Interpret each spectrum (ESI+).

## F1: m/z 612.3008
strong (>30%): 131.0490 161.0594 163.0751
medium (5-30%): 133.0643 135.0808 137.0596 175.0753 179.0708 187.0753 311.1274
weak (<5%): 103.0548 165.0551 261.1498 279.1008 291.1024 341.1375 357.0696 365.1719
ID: C30H46NO12+; most likely C30H42O12 as [M+NH4]+. No structure assigned. Confidence 0.98. Elutes at 360 s.

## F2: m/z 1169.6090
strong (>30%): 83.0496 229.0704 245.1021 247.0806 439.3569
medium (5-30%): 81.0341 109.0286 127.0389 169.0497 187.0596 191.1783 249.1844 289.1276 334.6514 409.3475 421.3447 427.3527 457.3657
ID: Ion formula C54H93N2O25+; adduct and structure open. This ion alone may not settle the call. Confidence 0.91. Elutes at 357 s.

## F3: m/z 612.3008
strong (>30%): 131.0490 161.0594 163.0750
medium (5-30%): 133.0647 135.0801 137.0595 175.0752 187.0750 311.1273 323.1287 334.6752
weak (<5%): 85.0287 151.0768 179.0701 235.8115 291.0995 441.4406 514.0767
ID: C30H46NO12+; most likely C30H42O12 as [M+NH4]+. No structure assigned. Confidence 0.97. Elutes at 360 s.

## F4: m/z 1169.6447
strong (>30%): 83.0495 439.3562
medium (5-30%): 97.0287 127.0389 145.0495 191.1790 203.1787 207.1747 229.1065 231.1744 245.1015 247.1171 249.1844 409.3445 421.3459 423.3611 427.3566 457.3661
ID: Ion formula C60H97O22+; adduct and structure open. Confidence 0.95. Elutes at 365 s.

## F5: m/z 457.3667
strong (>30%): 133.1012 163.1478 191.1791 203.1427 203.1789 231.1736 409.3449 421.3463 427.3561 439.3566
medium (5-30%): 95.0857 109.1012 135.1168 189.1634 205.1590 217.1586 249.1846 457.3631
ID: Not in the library, but it fragments like Hederagenin (CC1(C)CCC2(C(=O)O)CCC3(C)C(=CCC4C5(C)CCC(O)C(C)(CO)C5CCC43C)C2C1) offset by -15.9949 = -O. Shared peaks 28, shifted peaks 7. Formula C30H48O3, [M+H]+. The link is tentative. Possibly an in-source product of F4. Elutes at 366 s.

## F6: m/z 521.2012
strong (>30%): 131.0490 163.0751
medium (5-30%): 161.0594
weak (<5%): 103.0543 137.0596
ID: Ion formula C26H33O11+; adduct and structure open. Confidence 1.00. Elutes at 361 s.

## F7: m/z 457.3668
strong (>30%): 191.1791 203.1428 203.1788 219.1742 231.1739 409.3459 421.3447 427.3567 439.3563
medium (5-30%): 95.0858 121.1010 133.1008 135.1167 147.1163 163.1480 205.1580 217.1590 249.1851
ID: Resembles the [M+H]+ spectrum of Hederagenin (CC1(C)CCC2(C(=O)O)CCC3(C)C(=CCC4C5(C)CCC(O)C(C)(CO)C5CCC43C)C2C1, m/z 473.3625); the precursor differs by -O. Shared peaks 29, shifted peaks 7. That gives C30H48O3 ([M+H]+). The link is tentative. May be an in-source fragment of F2. Elutes at 357 s.

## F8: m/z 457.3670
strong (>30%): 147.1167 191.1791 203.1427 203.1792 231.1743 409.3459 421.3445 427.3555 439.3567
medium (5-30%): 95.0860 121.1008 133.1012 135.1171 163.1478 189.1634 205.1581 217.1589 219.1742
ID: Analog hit: Hederagenin | CC1(C)CCC2(C(=O)O)CCC3(C)C(=CCC4C5(C)CCC(O)C(C)(CO)C5CCC43C)C2C1 | [M+H]+ | delta -15.9949 | -O. 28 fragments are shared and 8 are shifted. Ion C30H49O3+, neutral C30H48O3. Treat the relationship as a lead only. Elutes at 352 s.

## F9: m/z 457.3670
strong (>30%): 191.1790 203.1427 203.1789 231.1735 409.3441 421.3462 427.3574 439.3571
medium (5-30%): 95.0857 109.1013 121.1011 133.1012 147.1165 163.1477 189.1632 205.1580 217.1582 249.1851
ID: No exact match. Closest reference: Betulin, C=C(C)C1CCC2(CO)CCC3(C)C(CCC4C5(C)CCC(O)C(C)(C)C5CCC43C)C12 ([M+H]+ 443.3884), shifted by +13.9793 (+O -H2). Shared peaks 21, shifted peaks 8. So [M+H]+ of C30H48O3. The formula is firmer than the structure. Elutes at 351 s.

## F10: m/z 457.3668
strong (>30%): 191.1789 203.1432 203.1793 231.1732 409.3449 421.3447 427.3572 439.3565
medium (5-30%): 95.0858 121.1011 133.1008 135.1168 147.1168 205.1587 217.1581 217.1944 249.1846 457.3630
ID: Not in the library, but it fragments like Hederagenin (CC1(C)CCC2(C(=O)O)CCC3(C)C(=CCC4C5(C)CCC(O)C(C)(CO)C5CCC43C)C2C1) offset by -15.9949 = -O. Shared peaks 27, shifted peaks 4. Ion C30H49O3+, neutral C30H48O3. The formula is firmer than the structure. Possibly an in-source product of F4. Elutes at 363 s.

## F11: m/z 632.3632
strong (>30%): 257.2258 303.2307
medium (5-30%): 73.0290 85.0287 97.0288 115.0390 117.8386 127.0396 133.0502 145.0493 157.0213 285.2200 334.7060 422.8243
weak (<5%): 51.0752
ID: C31H54NO12+; most likely C31H50O12 as [M+NH4]+. No structure assigned. Class: Prenol lipids. Confidence 0.95. Elutes at 358 s.

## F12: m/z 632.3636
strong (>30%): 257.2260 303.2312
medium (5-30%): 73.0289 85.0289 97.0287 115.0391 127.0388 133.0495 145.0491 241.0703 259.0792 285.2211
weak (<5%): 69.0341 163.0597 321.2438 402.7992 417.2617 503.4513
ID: C31H54NO12+; most likely C31H50O12 as [M+NH4]+. No structure assigned. Class: Prenol lipids. Confidence 0.97. Elutes at 352 s.

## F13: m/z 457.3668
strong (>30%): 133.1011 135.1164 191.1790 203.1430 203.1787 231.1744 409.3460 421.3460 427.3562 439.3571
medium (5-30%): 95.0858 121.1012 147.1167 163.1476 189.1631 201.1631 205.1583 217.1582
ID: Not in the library, but it fragments like Hederagenin (CC1(C)CCC2(C(=O)O)CCC3(C)C(=CCC4C5(C)CCC(O)C(C)(CO)C5CCC43C)C2C1) offset by -15.9949 = -O. 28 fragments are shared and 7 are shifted. Ion C30H49O3+, neutral C30H48O3. The scaffold is a hypothesis. Elutes at 347 s.

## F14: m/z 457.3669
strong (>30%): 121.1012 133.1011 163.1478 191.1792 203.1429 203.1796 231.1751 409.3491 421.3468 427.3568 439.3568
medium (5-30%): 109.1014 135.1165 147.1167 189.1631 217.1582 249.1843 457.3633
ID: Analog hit: Hederagenin | CC1(C)CCC2(C(=O)O)CCC3(C)C(=CCC4C5(C)CCC(O)C(C)(CO)C5CCC43C)C2C1 | [M+H]+ | delta -15.9949 | -O. 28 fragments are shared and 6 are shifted. That gives C30H48O3 ([M+H]+). The link is tentative. Elutes at 364 s.

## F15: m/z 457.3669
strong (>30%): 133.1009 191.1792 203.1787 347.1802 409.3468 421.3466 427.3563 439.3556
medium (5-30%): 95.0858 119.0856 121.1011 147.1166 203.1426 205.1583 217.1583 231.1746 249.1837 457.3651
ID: Ion formula C30H49O3+; adduct and structure open. Class: Prenol lipids. Confidence 1.00. Elutes at 348 s.

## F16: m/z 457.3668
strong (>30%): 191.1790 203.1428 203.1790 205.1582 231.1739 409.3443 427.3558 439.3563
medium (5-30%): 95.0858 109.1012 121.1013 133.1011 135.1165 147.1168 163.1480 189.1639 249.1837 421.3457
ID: Level 3: related to the [M+H]+ ion of Hederagenin, CC1(C)CCC2(C(=O)O)CCC3(C)C(=CCC4C5(C)CCC(O)C(C)(CO)C5CCC43C)C2C1, with -O (-15.9949 Da). (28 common, 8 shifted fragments) So [M+H]+ of C30H48O3. Treat the relationship as a lead only. Elutes at 368 s.

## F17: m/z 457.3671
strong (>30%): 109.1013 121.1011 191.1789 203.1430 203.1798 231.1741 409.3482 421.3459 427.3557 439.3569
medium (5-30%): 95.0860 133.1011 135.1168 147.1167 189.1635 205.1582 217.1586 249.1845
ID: Ion formula C30H49O3+; adduct and structure open. Class: Prenol lipids. Confidence 1.00. Elutes at 353 s.

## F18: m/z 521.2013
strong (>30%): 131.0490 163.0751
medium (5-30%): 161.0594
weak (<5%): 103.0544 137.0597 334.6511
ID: Ion formula C26H33O11+; adduct and structure open. Confidence 1.00. Elutes at 364 s.

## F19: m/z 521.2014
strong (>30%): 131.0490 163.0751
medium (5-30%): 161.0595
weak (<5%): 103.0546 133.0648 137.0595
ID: Ion formula C26H33O11+; adduct and structure open. Confidence 1.00. Elutes at 359 s.

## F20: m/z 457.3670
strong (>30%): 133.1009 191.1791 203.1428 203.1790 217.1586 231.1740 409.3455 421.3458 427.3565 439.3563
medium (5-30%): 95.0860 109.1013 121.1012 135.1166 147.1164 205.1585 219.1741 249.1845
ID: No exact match. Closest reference: Hederagenin, CC1(C)CCC2(C(=O)O)CCC3(C)C(=CCC4C5(C)CCC(O)C(C)(CO)C5CCC43C)C2C1 ([M+H]+ 473.3625), shifted by -15.9949 (-O). (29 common, 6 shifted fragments) Formula C30H48O3, [M+H]+. Treat the relationship as a lead only. Elutes at 351 s.

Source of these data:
Sample origin: Acer saccharum
MS platform: Orbitrap Fusion
Setting: botanical garden, adult live plants
Dataset: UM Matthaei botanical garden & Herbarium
Tags: Plant peptides
